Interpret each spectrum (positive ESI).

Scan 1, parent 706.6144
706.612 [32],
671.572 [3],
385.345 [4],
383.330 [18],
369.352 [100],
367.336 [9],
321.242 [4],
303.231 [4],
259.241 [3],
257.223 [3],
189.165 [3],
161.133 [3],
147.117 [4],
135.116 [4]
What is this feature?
Lipid CE 20:4;O (C47H76O3, [M+NH4]+); chains and positions are not fixed. tR 9.9 min.
Assigned peaks: 321.242 C20H33O3+; 367.336 C27H43+; 369.352 C27H45+; 383.330 C27H43O+; 385.345 C27H45O+; 706.612 precursor

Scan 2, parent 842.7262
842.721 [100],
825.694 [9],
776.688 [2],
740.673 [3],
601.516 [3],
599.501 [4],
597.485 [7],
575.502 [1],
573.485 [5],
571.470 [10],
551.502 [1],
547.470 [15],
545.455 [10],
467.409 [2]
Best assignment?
[M+NH4]+ of TG 50:5, C53H92O6 (rule-based lipid annotation). tR 9.8 min.
Assigned peaks: 467.409 C29H55O4+; 545.455 C35H61O4+; 547.470 C35H63O4+; 551.502 C35H67O4+; 571.470 C37H63O4+; 573.485 C37H65O4+; 575.502 C37H67O4+; 597.485 C39H65O4+; 599.501 C39H67O4+; 601.516 C39H69O4+; 776.688 C52H90NO3+; 825.694 C53H93O6+; 842.721 precursor

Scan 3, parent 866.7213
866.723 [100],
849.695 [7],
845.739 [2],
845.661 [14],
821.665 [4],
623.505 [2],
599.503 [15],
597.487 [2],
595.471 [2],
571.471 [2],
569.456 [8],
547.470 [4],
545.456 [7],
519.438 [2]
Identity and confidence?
[M+NH4]+ of TG 52:7, C55H92O6 (rule-based lipid annotation). tR 9.8 min.
Assigned peaks: 519.438 C33H59O4+; 545.456 C35H61O4+; 547.470 C35H63O4+; 569.456 C37H61O4+; 571.471 C37H63O4+; 595.471 C39H63O4+; 597.487 C39H65O4+; 599.503 C39H67O4+; 623.505 C41H67O4+; 821.665 C53H89O6+; 849.695 C55H93O6+; 866.723 precursor

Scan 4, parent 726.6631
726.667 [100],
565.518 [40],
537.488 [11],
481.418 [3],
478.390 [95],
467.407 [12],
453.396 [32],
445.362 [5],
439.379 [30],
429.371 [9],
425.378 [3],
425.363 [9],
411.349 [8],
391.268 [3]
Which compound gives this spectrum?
Level 3: TG 41:0 | C44H84O6 | [M+NH4]+. tR 9.7 min.
Assigned peaks: 411.349 C25H47O4+; 425.363 C26H49O4+; 439.379 C27H51O4+; 453.396 C28H53O4+; 467.407 C29H55O4+; 537.488 C34H65O4+; 565.518 C36H69O4+; 726.667 precursor

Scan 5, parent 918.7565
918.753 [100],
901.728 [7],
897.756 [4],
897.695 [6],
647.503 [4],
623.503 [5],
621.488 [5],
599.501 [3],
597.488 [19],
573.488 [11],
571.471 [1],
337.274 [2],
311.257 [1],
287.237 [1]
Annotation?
triacylglycerol; TG 56:9; C59H96O6; [M+NH4]+. tR 9.9 min.
Assigned peaks: 287.237 C20H31O+; 311.257 C19H35O3+; 337.274 C21H37O3+; 571.471 C37H63O4+; 573.488 C37H65O4+; 597.488 C39H65O4+; 599.501 C39H67O4+; 621.488 C41H65O4+; 623.503 C41H67O4+; 647.503 C43H67O4+; 901.728 C59H97O6+; 918.753 precursor

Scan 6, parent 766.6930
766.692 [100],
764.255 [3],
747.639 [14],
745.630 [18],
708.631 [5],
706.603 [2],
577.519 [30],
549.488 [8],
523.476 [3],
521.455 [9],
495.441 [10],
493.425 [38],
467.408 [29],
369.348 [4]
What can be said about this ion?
Level 3: TG 44:1 | C47H88O6 | [M+NH4]+. tR 9.9 min.
Assigned peaks: 467.408 C29H55O4+; 493.425 C31H57O4+; 495.441 C31H59O4+; 521.455 C33H61O4+; 549.488 C35H65O4+; 577.519 C37H69O4+; 766.692 precursor

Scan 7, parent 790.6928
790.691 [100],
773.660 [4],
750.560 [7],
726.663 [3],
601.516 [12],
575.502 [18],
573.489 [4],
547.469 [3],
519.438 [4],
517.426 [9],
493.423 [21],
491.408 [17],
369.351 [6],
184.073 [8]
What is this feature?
Level 3: TG 46:3 | C49H88O6 | [M+NH4]+. tR 9.7 min.
Assigned peaks: 369.351 C27H45+; 491.408 C31H55O4+; 493.423 C31H57O4+; 517.426 C33H57O4+; 519.438 C33H59O4+; 547.469 C35H63O4+; 573.489 C37H65O4+; 575.502 C37H67O4+; 601.516 C39H69O4+; 726.663 C44H88NO6+; 773.660 C49H89O6+; 790.691 precursor

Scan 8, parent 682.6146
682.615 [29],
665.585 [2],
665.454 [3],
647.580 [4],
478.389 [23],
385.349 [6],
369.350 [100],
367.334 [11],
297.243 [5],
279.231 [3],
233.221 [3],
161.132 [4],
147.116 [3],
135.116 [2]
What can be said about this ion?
Lipid CE 18:2;O (C45H76O3, [M+NH4]+); chains and positions are not fixed. tR 9.9 min.
Assigned peaks: 161.132 C12H17+; 297.243 C18H33O3+; 367.334 C27H43+; 369.350 C27H45+; 682.615 precursor

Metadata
Organism or sample type: Mus musculus
Preparation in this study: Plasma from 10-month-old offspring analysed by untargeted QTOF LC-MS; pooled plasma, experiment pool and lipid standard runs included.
Sample metadata: treatment: maternal Western diet plus BPA; time: 10 months; material: plasma
Project: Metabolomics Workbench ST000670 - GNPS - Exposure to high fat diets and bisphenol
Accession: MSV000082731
